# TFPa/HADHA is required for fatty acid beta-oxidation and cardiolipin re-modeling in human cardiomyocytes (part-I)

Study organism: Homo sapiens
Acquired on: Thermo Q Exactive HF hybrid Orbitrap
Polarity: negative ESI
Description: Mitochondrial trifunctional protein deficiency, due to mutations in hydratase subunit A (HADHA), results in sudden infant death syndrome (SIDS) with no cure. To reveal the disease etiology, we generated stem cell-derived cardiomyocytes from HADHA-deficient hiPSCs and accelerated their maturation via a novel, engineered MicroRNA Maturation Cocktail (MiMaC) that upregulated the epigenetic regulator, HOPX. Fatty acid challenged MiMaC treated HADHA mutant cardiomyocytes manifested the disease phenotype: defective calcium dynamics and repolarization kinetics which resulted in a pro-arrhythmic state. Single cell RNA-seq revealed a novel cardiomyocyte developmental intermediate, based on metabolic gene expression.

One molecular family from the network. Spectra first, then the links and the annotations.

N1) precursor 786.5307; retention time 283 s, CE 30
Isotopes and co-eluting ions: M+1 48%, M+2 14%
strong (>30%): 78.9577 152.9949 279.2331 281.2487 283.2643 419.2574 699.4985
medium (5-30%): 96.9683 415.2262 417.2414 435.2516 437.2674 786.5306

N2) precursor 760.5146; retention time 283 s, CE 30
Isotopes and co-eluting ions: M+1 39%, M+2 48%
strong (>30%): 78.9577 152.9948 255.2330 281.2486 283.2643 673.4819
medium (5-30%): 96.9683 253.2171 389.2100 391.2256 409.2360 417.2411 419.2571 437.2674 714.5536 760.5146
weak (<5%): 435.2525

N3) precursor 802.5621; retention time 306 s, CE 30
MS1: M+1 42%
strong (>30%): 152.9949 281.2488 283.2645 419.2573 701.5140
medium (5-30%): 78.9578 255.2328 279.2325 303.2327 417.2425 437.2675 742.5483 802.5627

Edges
N1 - N2: 26.0160 (+C2H2)
N3 - N1: 16.0314 (+CH4)

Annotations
N2: Fragment formulas: 673.4819 C37H70O8P-, 283.2643 C18H35O2-, 255.2330 C16H31O2-, 152.9948 C3H6O5P-. [M-H]- of PS 34:1, C40H76NO10P (rule-based lipid annotation). Sum composition; the individual chains are not resolved.
N1: phosphatidylserine; PS 36:2; C42H78NO10P; [M-H]-.
N3: Ion C43H81NO10P-, likely [M-H]- of C43H82NO10P; structure open. Class: Glycerophospholipids.
